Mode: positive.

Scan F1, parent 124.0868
  42.0350	55
  80.0646	16
  83.0603	100 (C4H7N2+ (loss of C2H3N))
  104.9219	8
  107.0585	11
Ion formula C6H10N3+; adduct and structure open. Likely class: Organonitrogen compounds. Estimated probability 1.00. Retention 14 s.

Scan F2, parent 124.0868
  42.0336	100 (C2H4N+ (loss of C4H6N2))
  42.0713	5
  64.0172	17 (C4H2N+ (loss of C2H8N2))
  83.0604	49 (C4H7N2+ (loss of C2H3N))
  112.0400	3
  120.0207	7
Ion formula C6H10N3+; adduct and structure open. Estimated probability 1.00. Retention 22 s.

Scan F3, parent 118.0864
  43.0124	4
  45.0333	12 (C2H5O+ (loss of C3H7NO))
  53.0363	10
  55.0550	95 (C4H7+ (loss of CH5NO2))
  55.0787	12
  57.0578	54
  58.0658	100 (C3H8N+ (loss of C2H4O2))
  59.0489	33 (C3H7O+ (loss of C2H5NO))
  59.0731	66
  72.0820	43
  102.0578	5
Ion formula C5H12NO2+; adduct and structure open. Estimated probability 1.00. Retention 30 s.

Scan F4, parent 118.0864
  55.0601	4
  58.0644	100 (C3H8N+ (loss of C2H4O2))
  59.0748	75
  96.0396	5
Ion formula C5H12NO2+; adduct and structure open. Likely class: Carboxylic acids and derivatives. Estimated probability 1.00. Retention 54 s.

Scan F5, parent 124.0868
  42.0330	61 (C2H4N+ (loss of C4H6N2))
  43.0008	12
  82.0071	9
  83.0608	100 (C4H7N2+ (loss of C2H3N))
  124.0836	45
Ion formula C6H10N3+; adduct and structure open. Likely class: Organonitrogen compounds. Estimated probability 1.00. Retention 60 s.

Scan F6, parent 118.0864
  40.0007	4
  54.0840	4
  58.0647	100 (C3H8N+ (loss of C2H4O2))
  109.9946	4
Ion formula C5H12NO2+; adduct and structure open. Estimated probability 0.99. Retention 63 s.

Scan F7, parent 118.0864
  58.0651	100 (C3H8N+ (loss of C2H4O2))
  59.0725	28
  87.0402	12
  87.0836	3
  101.0026	4
  108.8532	3
Ion formula C5H12NO2+; adduct and structure open. Estimated probability 1.00. Retention 71 s.

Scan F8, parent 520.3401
  86.0953	7 (C5H12N+)
  89.0605	3
  104.1078	97
  124.9996	3
  166.0538	4
  184.0731	100 (C5H15NO4P+)
  185.0770	3
  258.1085	9 (C8H21NO6P+)
  443.2416	4
  502.3244	11
  520.3474	8
LPC 18:2, C26H50NO7P, [M+H]+; lysophosphatidylcholine by its class-specific fragments. Double-bond position and branching are not determined. Retention 82 s.

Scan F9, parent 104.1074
  44.0586	6
  45.0342	12 (C2H5O+ (loss of C3H9N))
  58.0655	100 (C3H8N+ (loss of C2H6O))
  60.0804	15 (C3H10N+ (loss of C2H4O))
  66.0024	4
  78.0321	14
  95.9892	9
  99.0466	6
Ion formula C5H14NO+; adduct and structure open. Estimated probability 1.00. Retention 83 s.

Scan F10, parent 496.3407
  60.0796	5
  86.0962	10 (C5H12N+)
  104.1067	67 (C5H14NO+)
  184.0733	100 (C5H15NO4P+)
  184.1992	3
  313.2766	3
  478.3316	7
  496.3404	8 (C24H51NO7P+ precursor)
Fragments are those of a lysophosphatidylcholine. Mass fits LPC 16:0, C24H50NO7P, as [M+H]+. Retention 96 s.

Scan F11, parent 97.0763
  42.0336	100 (C2H4N+ (loss of C3H5N))
  56.0500	48 (C3H6N+ (loss of C2H3N))
  56.0749	16
  92.0571	9
Ion formula C5H9N2+; adduct and structure open. Estimated probability 0.99. Retention 100 s.

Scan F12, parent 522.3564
  60.0799	15 (C3H10N+)
  86.0963	10 (C5H12N+)
  104.1075	100 (C5H14NO+)
  109.1015	3
  124.9964	7
  163.1519	3
  184.0731	88 (C5H15NO4P+)
  223.0583	3
  251.1535	4
  315.2320	9
  339.7043	6
  445.2745	4
  445.3201	3
  522.3582	18 (C26H53NO7P+ precursor)
[M+H]+ of LPC 18:1, C26H52NO7P (rule-based lipid annotation). The chain is known only by its carbons and double bonds. Retention 114 s.

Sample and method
Species: Mus musculus
Run details: method: Q-TOF positive mode, MS/MS, CSH column
Dataset: Metabolomics Workbench ST000321 - GNPS - Effects of LGG on current drinkers gut metabolism
Accession: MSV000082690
